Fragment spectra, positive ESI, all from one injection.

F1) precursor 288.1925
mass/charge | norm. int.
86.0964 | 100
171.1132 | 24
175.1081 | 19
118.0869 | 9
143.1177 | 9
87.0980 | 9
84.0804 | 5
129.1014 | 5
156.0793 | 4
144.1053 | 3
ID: Ion C13H26N3O4+, likely [M+H]+ of C13H25N3O4; structure open. Likely class: Polypeptides. Eluted at 1.1 min.
Chance of each structure for C13H25N3O4 [M+H]+: Leu-Gly-Val, CC(C)CC(N)C(=O)NCC(=O)NC(C(=O)O)C(C)C: 0.28; Ile-Gly-Val, CCC(C)C(N)C(=O)NCC(=O)NC(C(=O)O)C(C)C: 0.17; something else: 0.55
Fragment ions: 84.0804 C5H10N+; 86.0964 C5H12N+; 118.0869 C5H12NO2+ (loss of C8H14N2O2); 129.1014 C6H13N2O+ (loss of C7H13NO3); 143.1177 C7H15N2O+ (loss of C6H11NO3); 171.1132 C8H15N2O2+ (loss of C5H11NO2); 175.1081 C7H15N2O3+ (loss of C6H11NO)

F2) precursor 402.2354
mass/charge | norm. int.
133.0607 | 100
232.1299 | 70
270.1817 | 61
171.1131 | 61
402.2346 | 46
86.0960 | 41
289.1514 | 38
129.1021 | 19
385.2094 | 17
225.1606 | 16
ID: Ion C17H32N5O6+, likely [M+H]+ of C17H31N5O6; structure open. Likely class: Polypeptides. Eluted at 1.0 min.
Chance of each structure for C17H31N5O6 [M+H]+: CCC(C)C(N)C(=O)NCC(=O)NC(C(=O)NC(CC(N)=O)C(=O)O)C(C)C (in silico): 0.07; CC(C)CC(N)C(=O)NCC(=O)NC(C(=O)NC(CC(N)=O)C(=O)O)C(C)C (in silico): 0.05; something else: 0.88
Fragment ions: 86.0960 C5H12N+; 129.1021 C6H13N2O+; 133.0607 C4H9N2O3+; 171.1131 C8H15N2O2+; 225.1606 C12H21N2O2+ (loss of C5H11N3O4); 232.1299 C9H18N3O4+ (loss of C8H14N2O2); 270.1817 C13H24N3O3+ (loss of C4H8N2O3); 289.1514 C11H21N4O5+ (loss of C6H11NO); 385.2094 C17H29N4O6+ (loss of NH3); 402.2346 C17H32N5O6+ (precursor)

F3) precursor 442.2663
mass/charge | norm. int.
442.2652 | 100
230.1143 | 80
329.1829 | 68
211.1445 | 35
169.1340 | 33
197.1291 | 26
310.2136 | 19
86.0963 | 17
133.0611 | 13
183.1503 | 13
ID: Ion C20H36N5O6+, likely [M+H]+ of C20H35N5O6; structure open. Eluted at 1.0 min.
Fragment ions: 86.0963 C5H12N+; 133.0611 C4H9N2O3+; 169.1340 C9H17N2O+; 183.1503 C10H19N2O+; 197.1291 C10H17N2O2+; 211.1445 C11H19N2O2+; 230.1143 C9H16N3O4+; 310.2136 C16H28N3O3+ (loss of C4H8N2O3); 329.1829 C14H25N4O5+ (loss of C6H11NO); 442.2652 C20H36N5O6+ (precursor)

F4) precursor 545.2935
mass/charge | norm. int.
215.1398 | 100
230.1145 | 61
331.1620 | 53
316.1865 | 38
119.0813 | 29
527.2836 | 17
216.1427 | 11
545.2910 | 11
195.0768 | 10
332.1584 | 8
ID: Ion C23H41N6O9+, likely [M+H]+ of C23H40N6O9; structure open. Likely class: Carboxylic acids and derivatives. Eluted at 0.9 min.
Chance of each structure for C23H40N6O9 [M+H]+: CC(C)C(NC(=O)C1CCCN1C(=O)C(NC(=O)C(CCC(N)=O)NC(=O)C(N)C(C)O)C(C)O)C(=O)O (in silico): 0.22; something else: 0.78
Fragment ions: 119.0813 C4H11N2O2+; 195.0768 C9H11N2O3+; 215.1398 C10H19N2O3+; 230.1145 C9H16N3O4+; 316.1865 C14H26N3O5+; 331.1620 C13H23N4O6+; 527.2836 C23H39N6O8+ (loss of H2O); 545.2910 C23H41N6O9+ (precursor)

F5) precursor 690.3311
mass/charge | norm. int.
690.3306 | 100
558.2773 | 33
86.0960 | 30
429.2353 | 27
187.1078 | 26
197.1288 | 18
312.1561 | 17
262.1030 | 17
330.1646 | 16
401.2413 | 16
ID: Ion C28H48N7O13+, likely [M+H]+ of C28H47N7O13; structure open. Eluted at 1.0 min.
Fragment ions: 86.0960 C5H12N+; 187.1078 C8H15N2O3+; 197.1288 C10H17N2O2+; 262.1030 C9H16N3O6+; 558.2773 C24H40N5O10+ (loss of C4H8N2O3); 690.3306 C28H48N7O13+ (precursor)

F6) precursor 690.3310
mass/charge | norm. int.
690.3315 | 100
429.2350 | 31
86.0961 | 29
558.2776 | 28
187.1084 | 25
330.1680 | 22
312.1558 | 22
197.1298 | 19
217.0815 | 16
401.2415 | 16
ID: Ion C28H48N7O13+, likely [M+H]+ of C28H47N7O13; structure open. Eluted at 0.9 min.
Fragment ions: 86.0961 C5H12N+; 187.1084 C8H15N2O3+; 197.1298 C10H17N2O2+; 217.0815 C8H13N2O5+; 558.2776 C24H40N5O10+ (loss of C4H8N2O3); 690.3315 C28H48N7O13+ (precursor)

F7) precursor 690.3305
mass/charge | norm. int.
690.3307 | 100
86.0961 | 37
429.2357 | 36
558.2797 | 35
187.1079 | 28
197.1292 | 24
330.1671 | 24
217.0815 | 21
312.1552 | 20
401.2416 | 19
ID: Ion C28H48N7O13+, likely [M+H]+ of C28H47N7O13; structure open. Eluted at 0.9 min.
Fragment ions: 86.0961 C5H12N+; 187.1079 C8H15N2O3+; 197.1292 C10H17N2O2+; 217.0815 C8H13N2O5+; 690.3307 C28H48N7O13+ (precursor)

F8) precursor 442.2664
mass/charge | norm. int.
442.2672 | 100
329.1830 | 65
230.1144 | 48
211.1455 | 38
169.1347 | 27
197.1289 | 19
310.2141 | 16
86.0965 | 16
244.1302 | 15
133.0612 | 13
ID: Ion C20H36N5O6+, likely [M+H]+ of C20H35N5O6; structure open. Eluted at 1.0 min.
Fragment ions: 86.0965 C5H12N+; 133.0612 C4H9N2O3+; 169.1347 C9H17N2O+; 197.1289 C10H17N2O2+; 211.1455 C11H19N2O2+; 230.1144 C9H16N3O4+; 244.1302 C10H18N3O4+ (loss of C10H18N2O2); 329.1830 C14H25N4O5+ (loss of C6H11NO); 442.2672 C20H36N5O6+ (precursor)

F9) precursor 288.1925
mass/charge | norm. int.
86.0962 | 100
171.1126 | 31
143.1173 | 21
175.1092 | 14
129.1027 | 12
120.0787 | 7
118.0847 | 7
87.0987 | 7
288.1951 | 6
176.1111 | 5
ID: Ion C13H26N3O4+, likely [M+H]+ of C13H25N3O4; structure open. Likely class: Polypeptides. Eluted at 1.1 min.
Chance of each structure for C13H25N3O4 [M+H]+: Leu-Gly-Val, CC(C)CC(N)C(=O)NCC(=O)NC(C(=O)O)C(C)C: 0.28; Ile-Gly-Val, CCC(C)C(N)C(=O)NCC(=O)NC(C(=O)O)C(C)C: 0.17; something else: 0.55
Fragment ions: 86.0962 C5H12N+; 129.1027 C6H13N2O+ (loss of C7H13NO3); 143.1173 C7H15N2O+ (loss of C6H11NO3); 171.1126 C8H15N2O2+ (loss of C5H11NO2); 288.1951 C13H26N3O4+ (precursor)

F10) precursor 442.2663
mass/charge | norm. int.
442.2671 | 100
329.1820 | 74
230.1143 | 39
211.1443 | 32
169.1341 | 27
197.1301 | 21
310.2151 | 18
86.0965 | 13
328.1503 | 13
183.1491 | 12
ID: Ion C20H36N5O6+, likely [M+H]+ of C20H35N5O6; structure open. Eluted at 1.1 min.
Fragment ions: 86.0965 C5H12N+; 169.1341 C9H17N2O+; 183.1491 C10H19N2O+; 211.1443 C11H19N2O2+; 230.1143 C9H16N3O4+; 328.1503 C14H22N3O6+ (loss of C6H14N2); 329.1820 C14H25N4O5+ (loss of C6H11NO); 442.2671 C20H36N5O6+ (precursor)

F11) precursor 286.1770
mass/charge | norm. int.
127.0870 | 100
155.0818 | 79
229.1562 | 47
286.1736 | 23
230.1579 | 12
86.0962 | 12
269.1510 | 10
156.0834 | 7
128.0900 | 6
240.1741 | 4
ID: Ion C13H24N3O4+, likely [M+H]+ of C13H23N3O4; structure open. Likely class: Polypeptides. Eluted at 0.9 min.
Chance of each structure for C13H23N3O4 [M+H]+: Gly-Pro-Leu, CC(C)CC(NC(=O)C1CCCN1C(=O)CN)C(=O)O: 0.23; Gly-Pro-Ile, CCC(C)C(NC(=O)C1CCCN1C(=O)CN)C(=O)O: 0.19; something else: 0.58
Fragment ions: 86.0962 C5H12N+; 127.0870 C6H11N2O+ (loss of C7H13NO3); 155.0818 C7H11N2O2+ (loss of C6H13NO2); 229.1562 C11H21N2O3+ (loss of C2H3NO); 269.1510 C13H21N2O4+ (loss of NH3); 286.1736 C13H24N3O4+ (precursor)

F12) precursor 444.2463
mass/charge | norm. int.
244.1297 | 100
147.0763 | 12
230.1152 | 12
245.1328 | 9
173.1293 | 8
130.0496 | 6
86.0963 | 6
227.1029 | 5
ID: Ion C19H34N5O7+, likely [M+H]+ of C19H33N5O7; structure open. Eluted at 0.9 min.
Chance of each structure for C19H33N5O7 [M+H]+: CCC(C)C(NC(=O)C(N)CO)C(=O)N1CCCC1C(=O)NC(CCC(N)=O)C(=O)O (in silico): 0.13; CC(C)CC(NC(=O)C(N)CO)C(=O)N1CCCC1C(=O)NC(CCC(N)=O)C(=O)O (in silico): 0.06; something else: 0.81
Fragment ions: 86.0963 C5H12N+; 130.0496 C5H8NO3+; 147.0763 C5H11N2O3+; 173.1293 C8H17N2O2+; 227.1029 C10H15N2O4+; 244.1297 C10H18N3O4+

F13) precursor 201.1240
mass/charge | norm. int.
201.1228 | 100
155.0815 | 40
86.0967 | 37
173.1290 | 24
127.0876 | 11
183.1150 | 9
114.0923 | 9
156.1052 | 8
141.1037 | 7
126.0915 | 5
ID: Ion C9H17N2O3+, likely [M+H]+ of C9H16N2O3; structure open. Likely class: Carboxylic acids and derivatives. Eluted at 1.1 min.
Chance of each structure for C9H16N2O3 [M+H]+: CC(C)CC1N=C(O)C(CO)N=C1O: 0.32; Cyclo-(Ile-Ser), CCC(C)C1NC(=O)C(CO)NC1=O: 0.15; 1,3-diethyl-6-(hydroxymethyl)piperazine-2,5-dione, CCC1NC(=O)C(CO)N(CC)C1=O: 0.06; something else: 0.47
Fragment ions: 86.0967 C5H12N+ (loss of C4H5NO3); 114.0923 C6H12NO+ (loss of C3H5NO2); 126.0915 C7H12NO+ (loss of C2H5NO2); 127.0876 C6H11N2O+ (loss of C3H6O2); 155.0815 C7H11N2O2+ (loss of C2H6O); 173.1290 C8H17N2O2+ (loss of CO); 201.1228 C9H17N2O3+ (precursor)

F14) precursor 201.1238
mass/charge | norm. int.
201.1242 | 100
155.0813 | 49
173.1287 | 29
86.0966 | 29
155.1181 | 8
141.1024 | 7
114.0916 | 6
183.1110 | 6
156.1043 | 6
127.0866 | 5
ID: Ion C9H17N2O3+, likely [M+H]+ of C9H16N2O3; structure open. Likely class: Carboxylic acids and derivatives. Eluted at 1.0 min.
Chance of each structure for C9H16N2O3 [M+H]+: CC(C)CC1N=C(O)C(CO)N=C1O: 0.32; Cyclo-(Ile-Ser), CCC(C)C1NC(=O)C(CO)NC1=O: 0.15; 1,3-diethyl-6-(hydroxymethyl)piperazine-2,5-dione, CCC1NC(=O)C(CO)N(CC)C1=O: 0.06; something else: 0.47
Fragment ions: 86.0966 C5H12N+ (loss of C4H5NO3); 114.0916 C6H12NO+ (loss of C3H5NO2); 127.0866 C6H11N2O+ (loss of C3H6O2); 141.1024 C7H13N2O+ (loss of C2H4O2); 155.0813 C7H11N2O2+ (loss of C2H6O); 155.1181 C8H15N2O+ (loss of CH2O2); 173.1287 C8H17N2O2+ (loss of CO); 201.1242 C9H17N2O3+ (precursor)

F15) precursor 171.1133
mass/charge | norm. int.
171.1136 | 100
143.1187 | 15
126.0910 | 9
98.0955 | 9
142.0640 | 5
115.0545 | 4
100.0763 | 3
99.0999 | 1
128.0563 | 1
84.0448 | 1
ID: Ion C8H15N2O2+, likely [M+H]+ of C8H14N2O2; structure open. Likely class: Carboxylic acids and derivatives. Eluted at 0.9 min.
Chance of each structure for C8H14N2O2 [M+H]+: 2-methyl-5-propan-2-yl-2,5-dihydropyrazine-3,6-diol, CC1N=C(O)C(C(C)C)N=C1O: 0.36; 3-(2-methylpropyl)piperazine-2,5-dione, CC(C)CC1NC(=O)CNC1=O: 0.04; something else: 0.60
Fragment ions: 84.0448 C4H6NO+ (loss of C4H9NO); 98.0955 C6H12N+ (loss of C2H3NO2); 100.0763 C5H10NO+ (loss of C3H5NO); 126.0910 C7H12NO+ (loss of CH3NO); 143.1187 C7H15N2O+ (loss of CO); 171.1136 C8H15N2O2+ (precursor)

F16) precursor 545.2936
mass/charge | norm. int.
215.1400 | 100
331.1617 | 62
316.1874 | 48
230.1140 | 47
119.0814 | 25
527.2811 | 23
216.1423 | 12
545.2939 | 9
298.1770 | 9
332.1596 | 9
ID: Ion C23H41N6O9+, likely [M+H]+ of C23H40N6O9; structure open. Likely class: Carboxylic acids and derivatives. Eluted at 0.9 min.
Chance of each structure for C23H40N6O9 [M+H]+: CC(C)C(NC(=O)C1CCCN1C(=O)C(NC(=O)C(CCC(N)=O)NC(=O)C(N)C(C)O)C(C)O)C(=O)O (in silico): 0.22; something else: 0.78
Fragment ions: 119.0814 C4H11N2O2+; 215.1400 C10H19N2O3+; 230.1140 C9H16N3O4+; 298.1770 C14H24N3O4+; 316.1874 C14H26N3O5+; 331.1617 C13H23N4O6+; 527.2811 C23H39N6O8+ (loss of H2O); 545.2939 C23H41N6O9+ (precursor)

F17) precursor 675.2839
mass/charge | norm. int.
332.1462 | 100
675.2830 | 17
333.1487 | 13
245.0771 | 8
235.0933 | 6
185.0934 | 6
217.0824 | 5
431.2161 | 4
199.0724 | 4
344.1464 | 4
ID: Ion C27H43N6O14+, likely [M+H]+ of C27H42N6O14; structure open. Likely class: Polypeptides. Eluted at 0.9 min.
Fragment ions: 185.0934 C8H13N2O3+; 332.1462 C13H22N3O7+; 344.1464 C14H22N3O7+; 675.2830 C27H43N6O14+ (precursor)

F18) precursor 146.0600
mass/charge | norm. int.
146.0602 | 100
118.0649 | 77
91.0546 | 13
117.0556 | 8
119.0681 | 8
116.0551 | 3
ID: The ion is C9H8NO+. Eluted at 0.9 min.
Fragment ions: 91.0546 C7H7+ (loss of C2HNO); 118.0649 C8H8N+ (loss of CO); 146.0602 C9H8NO+ (precursor)

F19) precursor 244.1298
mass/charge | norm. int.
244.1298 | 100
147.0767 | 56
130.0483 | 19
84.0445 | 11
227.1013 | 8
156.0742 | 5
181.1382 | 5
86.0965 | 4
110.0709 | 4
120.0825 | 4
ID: Ion C10H18N3O4+, likely [M+H]+ of C10H17N3O4; structure open. Likely class: Carboxylic acids and derivatives. Eluted at 1.0 min.
Chance of each structure for C10H17N3O4 [M+H]+: NC(=O)CCC(NC(=O)CCN1CC1)C(=O)O (in silico): 0.05; 5-amino-2-(but-3-en-2-ylcarbamoylamino)-5-oxopentanoic acid, C=CC(C)NC(=O)NC(CCC(N)=O)C(=O)O: 0.05; CC1(NC(=O)NC(CCC(N)=O)C(=O)O)CC1: 0.03; something else: 0.87
Fragment ions: 84.0445 C4H6NO+ (loss of C6H12N2O3); 86.0965 C5H12N+ (loss of C5H6N2O4); 110.0709 C5H8N3+ (loss of C5H10O4); 147.0767 C5H11N2O3+ (loss of C5H7NO); 227.1013 C10H15N2O4+ (loss of NH3); 244.1298 C10H18N3O4+ (precursor)

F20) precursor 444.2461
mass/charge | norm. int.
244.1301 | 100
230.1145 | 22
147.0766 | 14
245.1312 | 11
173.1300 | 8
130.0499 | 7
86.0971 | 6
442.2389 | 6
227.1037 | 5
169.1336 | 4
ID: Ion C19H34N5O7+, likely [M+H]+ of C19H33N5O7; structure open. Eluted at 0.9 min.
Chance of each structure for C19H33N5O7 [M+H]+: CCC(C)C(NC(=O)C(N)CO)C(=O)N1CCCC1C(=O)NC(CCC(N)=O)C(=O)O (in silico): 0.09; CC(C)CC(NC(=O)C(N)CO)C(=O)N1CCCC1C(=O)NC(CCC(N)=O)C(=O)O (in silico): 0.06; something else: 0.85
Fragment ions: 86.0971 C5H12N+; 130.0499 C5H8NO3+; 147.0766 C5H11N2O3+; 227.1037 C10H15N2O4+; 230.1145 C9H16N3O4+; 244.1301 C10H18N3O4+

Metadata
Source: Escherichia coli
Acquired on: maXis 4G
Preparation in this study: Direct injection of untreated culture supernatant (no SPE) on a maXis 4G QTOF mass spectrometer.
Sample: extract: untreated, no SPE; setting: American Gut bloom isolates; material: culture supernatant; method: direct injection, maXis 4G
Project: AMG Bloom Attack untreated supernatant
Tags: bloom, bacteria, cultures
Accession: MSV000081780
